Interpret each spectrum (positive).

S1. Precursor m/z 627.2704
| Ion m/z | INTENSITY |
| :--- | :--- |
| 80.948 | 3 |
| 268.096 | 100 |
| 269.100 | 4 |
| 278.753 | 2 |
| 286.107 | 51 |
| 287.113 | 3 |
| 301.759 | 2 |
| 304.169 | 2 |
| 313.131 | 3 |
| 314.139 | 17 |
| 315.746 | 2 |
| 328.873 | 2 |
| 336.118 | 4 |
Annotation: The ion is C36H39N2O8+. Class: Coumarins and derivatives. Estimated probability 0.99. Elutes at 226 s.
Structure candidates for C18H19NO4 [2M+H]+, most likely first: Coumarin 314, CCOC(=O)c1cc2cc3c4c(c2oc1=O)CCCN4CCC3: 30%; other: 70%
Assigned peaks: 268.096 C16H14NO3+; 286.107 C16H16NO4+; 314.139 C18H20NO4+

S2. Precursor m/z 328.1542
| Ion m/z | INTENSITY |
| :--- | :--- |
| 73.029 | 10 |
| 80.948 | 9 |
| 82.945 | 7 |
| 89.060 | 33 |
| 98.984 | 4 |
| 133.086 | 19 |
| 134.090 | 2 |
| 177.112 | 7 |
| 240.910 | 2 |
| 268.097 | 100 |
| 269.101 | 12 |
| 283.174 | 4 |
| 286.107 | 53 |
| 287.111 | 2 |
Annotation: Ion C19H22NO4+, likely [M+H]+ of C19H21NO4; structure open. Estimated probability 0.94. Elutes at 244 s.
Structure candidates for C19H21NO4 [M+H]+, most likely first: CC(C)OC(=O)c1cc2cc3c4c(c2oc1=O)CCCN4CCC3: 46%; CCCOC(=O)c1cc2cc3c4c(c2oc1=O)CCCN4CCC3 (in silico): 3%; other: 51%
Assigned peaks: 73.029 C3H5O2+; 268.097 C16H14NO3+ (loss of C3H8O); 286.107 C16H16NO4+ (loss of C3H6)

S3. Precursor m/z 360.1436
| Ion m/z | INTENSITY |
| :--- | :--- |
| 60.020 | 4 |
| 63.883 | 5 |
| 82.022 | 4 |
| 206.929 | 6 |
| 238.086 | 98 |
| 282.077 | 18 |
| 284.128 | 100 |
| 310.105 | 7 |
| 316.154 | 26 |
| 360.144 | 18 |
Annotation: Ion C19H22NO6+, likely [M+H]+ of C19H21NO6; structure open. Estimated probability 0.96. Elutes at 117 s.
Assigned peaks: 238.086 C15H12NO2+; 282.077 C16H12NO4+ (loss of C3H10O2); 284.128 C17H18NO3+ (loss of C2H4O3); 316.154 C18H22NO4+ (loss of CO2); 360.144 precursor

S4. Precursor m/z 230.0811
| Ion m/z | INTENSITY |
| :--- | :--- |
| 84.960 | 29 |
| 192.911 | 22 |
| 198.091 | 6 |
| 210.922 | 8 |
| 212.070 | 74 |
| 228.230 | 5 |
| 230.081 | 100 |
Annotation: Ion C13H12NO3+, likely [M+H]+ of C13H11NO3; structure open. Estimated probability 0.92. Elutes at 83 s.
Assigned peaks: 212.070 C13H10NO2+ (loss of H2O); 230.081 precursor

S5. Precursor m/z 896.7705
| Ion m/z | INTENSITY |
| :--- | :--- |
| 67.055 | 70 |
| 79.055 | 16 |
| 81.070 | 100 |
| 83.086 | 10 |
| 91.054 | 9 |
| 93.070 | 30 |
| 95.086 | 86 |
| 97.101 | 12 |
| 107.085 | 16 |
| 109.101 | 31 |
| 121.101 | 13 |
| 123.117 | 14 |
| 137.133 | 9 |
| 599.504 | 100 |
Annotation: [M+NH4]+ of TG 54:6, C57H98O6 (rule-based lipid annotation). Elutes at 407 s.
Assigned peaks: 67.055 C5H7+; 79.055 C6H7+; 81.070 C6H9+; 83.086 C6H11+; 91.054 C7H7+; 93.070 C7H9+; 95.086 C7H11+; 97.101 C7H13+; 107.085 C8H11+; 109.101 C8H13+; 121.101 C9H13+; 123.117 C9H15+; 137.133 C10H17+; 599.504 C39H67O4+

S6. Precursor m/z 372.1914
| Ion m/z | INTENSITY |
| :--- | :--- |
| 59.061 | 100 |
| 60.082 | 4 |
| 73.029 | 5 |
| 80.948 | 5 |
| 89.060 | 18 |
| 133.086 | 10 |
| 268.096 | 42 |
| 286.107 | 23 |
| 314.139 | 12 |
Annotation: Formula C20H25N3O4 ([M+H]+), rings plus double bonds: 10. No structure assigned. Elutes at 227 s.
Assigned peaks: 59.061 C2H7N2+; 73.029 C3H5O2+; 268.096 C16H14NO3+; 286.107 C16H16NO4+ (loss of C4H10N2); 314.139 C18H20NO4+ (loss of C2H6N2)

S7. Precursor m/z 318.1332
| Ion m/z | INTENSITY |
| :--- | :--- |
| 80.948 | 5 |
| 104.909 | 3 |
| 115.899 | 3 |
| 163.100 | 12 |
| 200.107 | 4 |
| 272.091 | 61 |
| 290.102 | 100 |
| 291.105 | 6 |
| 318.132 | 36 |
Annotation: Ion C17H20NO5+, likely [M+H]+ of C17H19NO5; structure open. Estimated probability 0.87. Elutes at 176 s.
Assigned peaks: 163.100 C10H13NO+•; 272.091 C15H14NO4+ (loss of C2H6O); 290.102 C15H16NO5+ (loss of C2H4); 318.132 precursor

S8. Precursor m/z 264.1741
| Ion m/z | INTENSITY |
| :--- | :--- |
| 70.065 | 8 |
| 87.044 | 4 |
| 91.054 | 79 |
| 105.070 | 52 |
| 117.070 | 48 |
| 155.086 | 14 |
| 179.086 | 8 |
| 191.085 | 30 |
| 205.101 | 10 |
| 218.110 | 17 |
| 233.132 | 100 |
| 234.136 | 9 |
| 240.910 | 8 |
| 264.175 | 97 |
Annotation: The ion is C19H22N+. Class: Dibenzocycloheptenes. Estimated probability 1.00. Elutes at 180 s.
Assigned peaks: 70.065 C4H8N+; 91.054 C7H7+; 105.070 C8H9+; 117.070 C9H9+; 155.086 C12H11+; 179.086 C14H11+ (loss of C5H11N); 191.085 C15H11+ (loss of C4H11N); 205.101 C16H13+ (loss of C3H9N); 218.110 C17H14+•; 233.132 C18H17+ (loss of CH5N); 264.175 precursor

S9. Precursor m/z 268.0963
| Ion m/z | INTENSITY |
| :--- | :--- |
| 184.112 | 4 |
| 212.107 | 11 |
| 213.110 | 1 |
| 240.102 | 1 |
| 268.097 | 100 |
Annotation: The ion is C16H14NO3+. Class: Coumarins and derivatives. Estimated probability 0.99. Elutes at 224 s.
Structure candidates for C16H15NO4 [M+H-H2O]+, most likely first: Coumarin 343, O=C(O)c1cc2cc3c4c(c2oc1=O)CCCN4CCC3: 30%; other: 70%
Assigned peaks: 184.112 C13H14N+ (loss of C3O3); 212.107 C14H14NO+ (loss of C2O2); 240.102 C15H14NO2+ (loss of CO); 268.097 precursor

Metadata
MS platform: Q Exactive
Preparation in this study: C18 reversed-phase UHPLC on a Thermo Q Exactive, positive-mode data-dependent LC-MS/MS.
This injection: run type: standard; method: C18 reversed-phase UHPLC, Q Exactive, positive mode; material: standard mix
Dataset: EMP 500 Metabolomics
